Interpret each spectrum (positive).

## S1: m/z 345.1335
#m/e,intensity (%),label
327.1225,100,C19H19O5+ (loss of H2O)
131.0493,84,C9H7O+
173.0598,50,C11H9O2+
285.1119,46,C17H17O4+ (loss of C2H4O2)
253.0857,39,C16H13O3+ (loss of C3H8O3)
225.0908,35,C15H13O2+
345.1331,22,C19H21O6+ (precursor)
267.1013,18,C17H15O3+ (loss of C2H6O3)
235.0751,18,C16H11O2+
295.0967,17,C18H15O4+ (loss of CH6O2)
145.0649,16,C10H9O+
207.0811,13,C15H11O+
155.0706,11,C8H11O3+
175.0751,9,C11H11O2+
Best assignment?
Ion C19H21O6+, likely [M+H]+ of C19H20O6; structure open. CE 27.5.

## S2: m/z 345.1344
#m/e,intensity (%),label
285.1121,100,C17H17O4+ (loss of C2H4O2)
327.1225,81,C19H19O5+ (loss of H2O)
253.0858,67,C16H13O3+ (loss of C3H8O3)
221.0599,30,
225.0908,29,C15H13O2+
161.0596,26,C10H9O2+
267.1016,24,C17H15O3+ (loss of C2H6O3)
137.0598,23,C8H9O2+
345.1334,23,C19H21O6+ (precursor)
203.0703,13,C12H11O3+
309.1116,11,
193.0655,10,C14H9O+
270.0880,8,
188.0468,6,
Which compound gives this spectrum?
Ion C19H21O6+, likely [M+H]+ of C19H20O6; structure open. CE 27.5.

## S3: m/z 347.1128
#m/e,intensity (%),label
167.0703,100,C9H11O3+
317.1020,32,C17H17O6+ (loss of CH2O)
175.0390,28,C10H7O3+
299.0914,27,C17H15O5+ (loss of CH4O2)
155.0703,22,C8H11O3+
91.0548,22,C7H7+
119.0494,19,C8H7O+
329.1009,18,
302.0778,15,
140.0470,14,C7H8O3+•
163.0388,14,C9H7O3+
265.0505,13,C16H9O4+ (loss of C2H10O3)
239.0696,9,
123.0443,8,C7H7O2+
Annotation?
Ion C18H19O7+, likely [M+H]+ of C18H18O7; structure open. CE 27.5.
Ranked candidates for C18H18O7 [M+H]+: COc1cc(C2Oc3c(O)cc(C=O)cc3C2CO)cc(OC)c1O (in silico) 11%; COc1cc(C2Oc3c(OC)cc(C(=O)O)cc3C2CO)ccc1O 6%; other 83%

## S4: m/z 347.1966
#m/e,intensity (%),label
347.1964,100,C19H27N2O4+ (precursor)
215.0703,76,C13H11O3+
189.0547,75,C11H9O3+
259.0967,31,C15H15O4+ (loss of C4H12N2)
72.0816,29,C4H10N+
163.0392,14,C9H7O3+
89.1079,14,C4H13N2+
97.0653,12,C6H9O+
241.0858,9,
144.0805,8,C10H10N+
187.0750,8,C12H11O2+
197.0599,8,
330.1695,7,C19H24NO4+ (loss of NH3)
195.0807,6,
Which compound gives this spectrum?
Ion C19H27N2O4+, likely [M+H]+ of C19H26N2O4; structure open. CE 27.5.

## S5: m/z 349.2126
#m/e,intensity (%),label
149.0599,100,C9H9O2+
349.2143,56,C19H29N2O4+ (precursor)
163.0754,18,C10H11O2+
261.1121,17,C15H17O4+ (loss of C4H12N2)
116.0709,15,C5H10NO2+
72.0817,13,C4H10N+
167.0707,12,C9H11O3+
205.1230,11,C13H17O2+
233.1173,10,C14H17O3+
177.0548,9,C10H9O3+
290.0738,8,
70.0659,8,C4H8N+
131.0498,7,C9H7O+
89.1081,6,C4H13N2+
What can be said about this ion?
Ion C19H29N2O4+, likely [M+H]+ of C19H28N2O4; structure open. CE 27.5.

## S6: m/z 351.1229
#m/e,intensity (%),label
351.1229,100,C21H19O5+ (precursor)
319.0966,64,C20H15O4+ (loss of CH4O)
276.0778,35,C18H12O3+•
273.0909,30,C19H13O2+ (loss of C2H6O3)
304.0732,21,C19H12O4+•
290.0938,20,C19H14O3+•
291.1013,19,C19H15O3+ (loss of C2H4O2)
320.1035,17,
301.0855,13,C20H13O3+ (loss of CH6O2)
289.0843,13,
231.0808,10,C17H11O+
305.0817,9,C19H13O4+ (loss of C2H6O)
248.0834,8,C17H12O2+•
323.1276,8,C20H19O4+ (loss of CO)
Which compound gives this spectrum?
Composition C21H19O5+; not identified further. CE 27.5.

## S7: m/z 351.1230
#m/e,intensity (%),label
351.1226,100,C21H19O5+ (precursor)
319.0965,72,C20H15O4+ (loss of CH4O)
276.0781,33,C18H12O3+•
273.0911,25,C19H13O2+ (loss of C2H6O3)
304.0729,21,C19H12O4+•
291.1021,18,C19H15O3+ (loss of C2H4O2)
320.1045,18,C20H16O4+•
290.0935,17,C19H14O3+•
301.0860,14,C20H13O3+ (loss of CH6O2)
137.0598,13,C8H9O2+
289.0854,12,C19H13O3+ (loss of C2H6O2)
231.0800,10,C17H11O+
248.0825,8,
293.0814,6,C18H13O4+ (loss of C3H6O)
Annotation?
Composition C21H19O5+; not identified further. CE 27.5.

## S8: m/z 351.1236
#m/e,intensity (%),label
351.1229,100,C21H19O5+ (precursor)
319.0965,68,C20H15O4+ (loss of CH4O)
276.0783,35,C18H12O3+•
101.0603,32,C5H9O2+
273.0909,25,C19H13O2+ (loss of C2H6O3)
304.0729,22,C19H12O4+•
290.0939,19,C19H14O3+•
291.1017,18,C19H15O3+ (loss of C2H4O2)
320.1041,15,C20H16O4+•
289.0854,10,
305.0807,10,C19H13O4+ (loss of C2H6O)
231.1378,10,
301.0861,10,C20H13O3+ (loss of CH6O2)
248.0826,9,
Which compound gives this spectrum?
Composition C21H19O5+; not identified further. CE 27.5.

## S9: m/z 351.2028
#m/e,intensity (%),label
351.2028,100,C17H27N4O4+ (precursor)
204.1385,59,C13H18NO+
221.1650,22,C13H21N2O+
263.1755,17,C15H23N2O2+ (loss of C2H4N2O2)
232.1334,17,C14H18NO2+
249.1598,14,C14H21N2O2+
114.0917,12,C6H12NO+
291.1701,9,C16H23N2O3+ (loss of CH4N2O)
180.1020,8,C10H14NO2+
162.0914,7,C10H12NO+
250.1437,7,C14H20NO3+
70.0660,5,C4H8N+
150.0914,5,C9H12NO+
203.1548,4,C13H19N2+
What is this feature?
Ion C17H27N4O4+, likely [M+H]+ of C17H26N4O4; structure open. CE 27.5.

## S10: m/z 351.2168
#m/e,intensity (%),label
137.0599,100,C8H9O2+
351.2155,60,C20H31O5+ (precursor)
277.1800,42,C17H25O3+ (loss of C3H6O2)
81.0706,38,C6H9+
319.0972,27,
95.0861,22,C7H11+
107.0859,21,C8H11+
276.0784,20,
111.0444,18,C6H7O2+
147.1168,17,C11H15+
93.0705,16,C7H9+
119.0859,16,C9H11+
133.1013,15,C10H13+
67.0550,14,C5H7+
Best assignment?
Composition C20H31O5+; not identified further. CE 27.5.

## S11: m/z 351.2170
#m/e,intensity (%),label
137.0599,100,C8H9O2+
277.1802,43,C17H25O3+ (loss of C3H6O2)
351.2162,35,C20H31O5+ (precursor)
81.0707,18,C6H9+
111.0445,13,C6H7O2+
95.0861,13,C7H11+
93.0706,11,C7H9+
67.0552,11,C5H7+
107.0860,10,C8H11+
119.0857,9,C9H11+
133.1016,8,C10H13+
147.1168,8,C11H15+
69.0708,8,C5H9+
105.0705,7,C8H9+
Which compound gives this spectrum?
Composition C20H31O5+; not identified further. CE 27.5.

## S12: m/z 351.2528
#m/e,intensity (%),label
351.2529,100,C21H35O4+ (precursor)
81.0707,43,C6H9+
67.0552,33,C5H7+
95.0861,31,C7H11+
79.0550,19,C6H7+
93.0705,19,C7H9+
109.1010,9,C8H13+
69.0707,9,C5H9+
55.0551,8,C4H7+
107.0861,8,C8H11+
121.1016,7,C9H13+
119.0859,7,C9H11+
147.1168,7,C11H15+
57.0343,6,C3H5O+
Identity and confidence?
Composition C21H35O4+; not identified further. CE 27.5.

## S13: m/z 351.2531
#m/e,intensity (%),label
351.2527,100,C21H35O4+ (precursor)
259.2057,47,C18H27O+ (loss of C3H8O3)
93.0704,41,C7H9+
119.0859,31,C9H11+
105.0703,30,C8H9+
107.0860,29,C8H11+
121.1014,28,C9H13+
133.1013,28,C10H13+
147.1168,27,C11H15+
81.0706,24,C6H9+
161.1324,23,C12H17+
79.0549,22,C6H7+
135.1169,22,C10H15+
95.0860,22,C7H11+
What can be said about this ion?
Composition C21H35O4+; not identified further. CE 27.5.

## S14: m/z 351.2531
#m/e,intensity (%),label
351.2531,100,C21H35O4+ (precursor)
259.2059,44,C18H27O+ (loss of C3H8O3)
93.0705,36,C7H9+
133.1013,32,C10H13+
147.1170,27,C11H15+
119.0859,27,C9H11+
105.0704,27,C8H9+
107.0860,26,C8H11+
79.0551,26,C6H7+
121.1013,25,C9H13+
81.0706,24,C6H9+
135.1170,23,C10H15+
161.1325,19,C12H17+
95.0861,19,C7H11+
Identity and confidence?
Composition C21H35O4+; not identified further. CE 27.5.

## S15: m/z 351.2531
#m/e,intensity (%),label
351.2530,100,C21H35O4+ (precursor)
81.0707,35,C6H9+
93.0704,31,C7H9+
67.0551,27,C5H7+
119.0856,22,C9H11+
259.2061,21,C18H27O+ (loss of C3H8O3)
277.2162,20,C18H29O2+ (loss of C3H6O2)
95.0861,19,C7H11+
107.0859,17,C8H11+
71.0862,16,C5H11+
91.0548,15,C7H7+
69.0705,15,C5H9+
133.1012,14,C10H13+
147.1167,13,C11H15+
Annotation?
Composition C21H35O4+; not identified further. CE 27.5.

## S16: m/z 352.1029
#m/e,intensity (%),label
352.1024,100,C16H18NO8+ (precursor)
245.0443,24,C13H9O5+
257.0443,12,C14H9O5+ (loss of C2H9NO3)
207.0652,10,C11H11O4+
215.0338,9,C12H7O4+
224.0916,8,C11H14NO4+
201.0547,7,C12H9O3+
243.0289,7,C13H7O5+
263.0552,7,C13H11O6+ (loss of C3H7NO2)
271.0598,5,C15H11O5+ (loss of CH7NO3)
217.0494,5,C12H9O4+
205.0496,5,C11H9O4+
175.0390,4,C10H7O3+
259.0599,4,C14H11O5+ (loss of C2H7NO3)
Best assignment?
Composition C16H18NO8+; not identified further. CE 27.5.

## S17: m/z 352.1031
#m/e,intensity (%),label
352.1028,100,C16H18NO8+ (precursor)
245.0447,24,C13H9O5+
257.0445,11,C14H9O5+ (loss of C2H9NO3)
215.0339,10,C12H7O4+
224.0916,9,C11H14NO4+
207.0652,8,C11H11O4+
201.0549,7,C12H9O3+
243.0290,6,C13H7O5+
217.0497,6,C12H9O4+
263.0553,5,C13H11O6+ (loss of C3H7NO2)
175.0388,5,C10H7O3+
205.0496,5,C11H9O4+
271.0596,5,
99.0082,4,C4H3O3+
Annotation?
Composition C16H18NO8+; not identified further. CE 27.5.

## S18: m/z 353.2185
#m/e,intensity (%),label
226.1551,100,C11H20N3O2+
353.2190,69,C17H29N4O4+ (precursor)
84.0563,63,C3H6N3+
221.1395,40,
267.1452,32,C12H19N4O3+ (loss of C5H10O)
86.0608,23,C4H8NO+
114.0919,21,C6H12NO+
335.2072,18,
317.1980,7,C17H25N4O2+ (loss of 2 H2O)
321.1128,7,
69.0707,6,C5H9+
72.0814,6,C4H10N+
208.1446,5,C11H18N3O+
167.0704,3,
Which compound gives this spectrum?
Ion C17H29N4O4+; neutral C17H28N4O4, RDBE 6; structure open. CE 27.5.

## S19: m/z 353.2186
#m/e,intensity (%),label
353.2183,100,C17H29N4O4+ (precursor)
197.1398,35,C9H17N4O+
114.0917,17,C6H12NO+
84.0563,7,C3H6N3+
335.2073,4,C17H27N4O3+ (loss of H2O)
72.0816,3,C4H10N+
240.1340,3,C11H18N3O3+
147.0442,3,C9H7O2+
222.1240,2,C11H16N3O2+
294.1811,2,C15H24N3O3+ (loss of C2H5NO)
138.1032,2,C7H12N3+
291.2177,2,C16H27N4O+ (loss of CH2O3)
72.0452,1,C3H6NO+
98.0717,1,
What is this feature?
Best ion formula, uncertain: C17H29N4O4+. CE 27.5.

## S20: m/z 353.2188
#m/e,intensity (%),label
353.2183,100,C17H29N4O4+ (precursor)
213.1347,56,C9H17N4O2+
114.0917,34,C6H12NO+
251.1870,11,C13H23N4O+
335.2075,7,C17H27N4O3+ (loss of H2O)
72.0816,6,C4H10N+
154.0973,6,C7H12N3O+
143.1180,4,C7H15N2O+
72.0450,4,C3H6NO+
70.0659,4,C4H8N+
95.0860,3,C7H11+
242.1499,3,C11H20N3O3+
279.1825,3,C14H23N4O2+ (loss of C3H6O2)
138.1025,3,C7H12N3+
Annotation?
Ion C17H29N4O4+, likely [M+H]+ of C17H28N4O4; structure open. CE 27.5.

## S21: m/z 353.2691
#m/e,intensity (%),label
353.2674,100,C21H37O4+ (precursor)
81.0706,66,C6H9+
67.0550,64,C5H7+
95.0862,54,C7H11+
83.0863,19,C6H11+
93.0702,19,C7H9+
261.2228,19,
107.0863,18,C8H11+
109.1016,16,C8H13+
121.1015,15,C9H13+
279.2336,15,
55.0553,14,C4H7+
183.1396,13,
71.0863,12,C5H11+
What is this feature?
Composition C21H37O4+; not identified further. CE 27.5.

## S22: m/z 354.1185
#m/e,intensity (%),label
354.1183,100,C16H20NO8+ (precursor)
191.0702,20,C11H11O3+
208.0968,18,C11H14NO3+
177.0545,13,C10H9O3+
259.0599,10,C14H11O5+ (loss of C2H9NO3)
213.0544,9,C13H9O3+
247.0601,8,C13H11O5+
207.0887,7,C11H13NO3+•
174.0552,6,C10H8NO2+
229.0497,6,C13H9O4+
273.0757,6,C15H13O5+ (loss of CH7NO3)
241.0500,5,C14H9O4+
173.0597,5,C11H9O2+
189.0548,5,C11H9O3+
What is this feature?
Ion C16H20NO8+, likely [M+H]+ of C16H19NO8; structure open. CE 27.5.

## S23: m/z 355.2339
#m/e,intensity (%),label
337.2234,100,C17H29N4O3+ (loss of H2O)
114.0917,90,C6H12NO+
355.2346,80,C17H31N4O4+ (precursor)
197.1398,57,C9H17N4O+
193.0496,55,C10H9O4+
253.1657,52,C12H21N4O2+
255.1449,39,C11H19N4O3+
319.2126,33,C17H27N4O2+ (loss of 2 H2O)
323.1714,31,
72.0816,27,C4H10N+
157.1083,17,C6H13N4O+
235.1551,15,C12H19N4O+
72.0452,11,C3H6NO+
206.1290,11,C11H16N3O+
Identity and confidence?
Ion C17H31N4O4+, likely [M+H]+ of C17H30N4O4; structure open. CE 27.5.

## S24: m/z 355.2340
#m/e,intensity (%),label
355.2340,100,C17H31N4O4+ (precursor)
337.2234,74,C17H29N4O3+ (loss of H2O)
197.1398,47,C9H17N4O+
114.0916,23,C6H12NO+
84.0561,6,C3H6N3+
319.2112,5,
224.1391,5,C11H18N3O2+
251.1498,5,C12H19N4O2+
98.0720,4,C4H8N3+
72.0450,4,C3H6NO+
72.0815,3,C4H10N+
291.2179,3,C16H27N4O+ (loss of CH2O2 + H2O)
249.1710,3,
293.2336,2,
What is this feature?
Ion C17H31N4O4+, likely [M+H]+ of C17H30N4O4; structure open. Likely class: Carboxylic acids and derivatives. CE 27.5.

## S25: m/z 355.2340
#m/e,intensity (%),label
355.2337,100,C17H31N4O4+ (precursor)
197.1396,41,C9H17N4O+
114.0916,24,C6H12NO+
337.2230,22,C17H29N4O3+ (loss of H2O)
84.0562,8,C3H6N3+
72.0816,5,C4H10N+
224.1392,5,C11H18N3O2+
211.1551,4,C10H19N4O+
319.2122,3,
72.0451,2,C3H6NO+
84.0812,2,C5H10N+
70.0657,2,C4H8N+
143.1176,2,C7H15N2O+
163.0389,2,C9H7O3+
Identity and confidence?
Ion C17H31N4O4+, likely [M+H]+ of C17H30N4O4; structure open. Likely class: Carboxylic acids and derivatives. CE 27.5.

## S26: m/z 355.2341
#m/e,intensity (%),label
355.2338,100,C17H31N4O4+ (precursor)
337.2232,41,C17H29N4O3+ (loss of H2O)
114.0917,28,C6H12NO+
197.1398,23,C9H17N4O+
143.1180,15,C7H15N2O+
84.0815,9,C5H10N+
72.0816,5,C4H10N+
239.1488,5,
84.0560,4,C3H6N3+
123.0445,3,C7H7O2+
307.2131,3,C16H27N4O2+ (loss of CH4O2)
208.0968,3,C11H14NO3+
224.1388,3,C11H18N3O2+
70.0658,3,C4H8N+
What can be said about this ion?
Ion C17H31N4O4+, likely [M+H]+ of C17H30N4O4; structure open. Likely class: Carboxylic acids and derivatives. CE 27.5.

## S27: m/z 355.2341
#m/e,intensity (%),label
355.2340,100,C17H31N4O4+ (precursor)
337.2234,50,C17H29N4O3+ (loss of H2O)
114.0917,36,C6H12NO+
319.2129,20,C17H27N4O2+ (loss of 2 H2O)
251.1502,18,C12H19N4O2+
249.1710,9,C13H21N4O+
206.1290,8,C11H16N3O+
72.0816,8,C4H10N+
209.1399,7,C10H17N4O+
239.1502,7,C11H19N4O2+
291.2177,5,C16H27N4O+ (loss of CH2O2 + H2O)
84.0564,5,C3H6N3+
224.1395,5,C11H18N3O2+
197.1398,4,C9H17N4O+
Best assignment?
Ion C17H31N4O4+, likely [M+H]+ of C17H30N4O4; structure open. CE 27.5.

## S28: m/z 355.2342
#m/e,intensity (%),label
355.2340,100,C17H31N4O4+ (precursor)
150.0915,28,C9H12NO+
236.1647,27,C14H22NO2+
218.1539,14,C14H20NO+
114.0917,13,C6H12NO+
253.1908,12,C14H25N2O2+
337.2233,11,C17H29N4O3+ (loss of H2O)
84.0563,10,C3H6N3+
167.1183,7,C9H15N2O+
235.1801,7,C14H23N2O+
72.0816,6,C4H10N+
277.1909,5,C16H25N2O2+ (loss of CH6N2O2)
295.2012,5,C16H27N2O3+ (loss of CH4N2O)
209.1276,4,
Best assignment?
Best ion formula, uncertain: C17H31N4O4+. CE 27.5.

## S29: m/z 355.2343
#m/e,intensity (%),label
355.2342,100,C17H31N4O4+ (precursor)
337.2235,41,C17H29N4O3+ (loss of H2O)
197.1399,28,C9H17N4O+
114.0918,26,C6H12NO+
218.1539,10,C14H20NO+
119.0860,9,C9H11+
84.0563,5,C3H6N3+
123.0445,5,C7H7O2+
269.1608,5,C12H21N4O3+ (loss of C5H10O)
147.0803,5,C10H11O+
72.0816,4,C4H10N+
131.1182,4,C6H15N2O+
93.0706,4,C7H9+
156.1130,3,C7H14N3O+
Annotation?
Ion C17H31N4O4+, likely [M+H]+ of C17H30N4O4; structure open. Likely class: Carboxylic acids and derivatives. CE 27.5.

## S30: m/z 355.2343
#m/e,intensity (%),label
355.2341,100,C17H31N4O4+ (precursor)
143.1181,44,C7H15N2O+
114.0918,26,C6H12NO+
84.0815,21,C5H10N+
156.1136,4,C7H14N3O+
337.2250,4,C17H29N4O3+ (loss of H2O)
173.1397,3,C7H17N4O+
338.2073,3,C17H28N3O4+ (loss of NH3)
72.0816,3,C4H10N+
147.0807,3,C10H11O+
313.2128,2,C16H29N2O4+ (loss of CH2N2)
319.2131,2,C17H27N4O2+ (loss of 2 H2O)
185.1401,2,C8H17N4O+
236.1648,2,C14H22NO2+
What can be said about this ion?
Ion C17H31N4O4+, likely [M+H]+ of C17H30N4O4; structure open. CE 27.5.

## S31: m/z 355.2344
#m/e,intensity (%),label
337.2235,100,C17H29N4O3+ (loss of H2O)
319.2132,82,C17H27N4O2+ (loss of 2 H2O)
114.0918,82,C6H12NO+
255.1452,60,C11H19N4O3+
355.2340,52,C17H31N4O4+ (precursor)
197.1396,17,C9H17N4O+
72.0815,16,C4H10N+
237.1344,15,C11H17N4O2+
209.1396,14,C10H17N4O+
70.0660,11,C4H8N+
291.2179,11,C16H27N4O+ (loss of CH2O2 + H2O)
206.1294,9,C11H16N3O+
178.0976,7,C9H12N3O+
72.0452,7,C3H6NO+
Annotation?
Ion C17H31N4O4+, likely [M+H]+ of C17H30N4O4; structure open. CE 27.5.

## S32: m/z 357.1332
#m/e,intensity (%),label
137.0598,100,C8H9O2+
357.1328,47,C20H21O6+ (precursor)
151.0390,16,C8H7O3+
327.1219,7,
143.0489,5,C10H7O+
161.0595,4,C10H9O2+
170.0962,4,
203.0704,4,
325.1087,3,
175.0751,2,
72.0816,1,
339.1245,1,
177.0546,1,
105.0705,1,
Identity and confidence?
Composition C20H21O6+; not identified further. CE 27.5.
Ranked candidates: Pluviatilol, COc1cc(C2OCC3C(c4ccc5c(c4)OCO5)OCC23)ccc1O as [M+H]+ 30%; 6-hydroxypinoresinol, COc1cc(C2OCC3C2COC3(O)c2ccc(O)c(OC)c2)ccc1O as [M+H-H2O]+ 22%; 4alpha-hydroxypinoresinol, COc1cc(C2OC(O)C3C(c4ccc(O)c(OC)c4)OCC23)ccc1O as [M+H-H2O]+ 8%; COc1cc(C2OCC3(OC3c3ccc(O)c(OC)c3)C2CO)ccc1O as [M+H-H2O]+ 5%; other 35%

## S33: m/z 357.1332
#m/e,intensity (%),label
357.1332,100,C20H21O6+ (precursor)
203.0703,23,C12H11O3+
325.1073,14,C19H17O5+ (loss of CH4O)
283.0967,12,C17H15O4+ (loss of C3H6O2)
255.1015,10,C16H15O3+
161.0598,9,C10H9O2+
297.1122,9,C18H17O4+ (loss of C2H4O2)
205.0858,8,C12H13O3+
167.0705,8,C9H11O3+
265.0863,8,C17H13O3+ (loss of C3H8O3)
237.0910,7,C16H13O2+
307.0964,7,C19H15O4+ (loss of CH6O2)
188.0466,6,C11H8O3+•
310.0836,6,C18H14O5+•
Which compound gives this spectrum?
Composition C20H21O6+; not identified further. CE 27.5.

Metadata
Species named by the depositors: Selaginella moellendorffii
Mass spectrometer: Q Exactive
Dataset: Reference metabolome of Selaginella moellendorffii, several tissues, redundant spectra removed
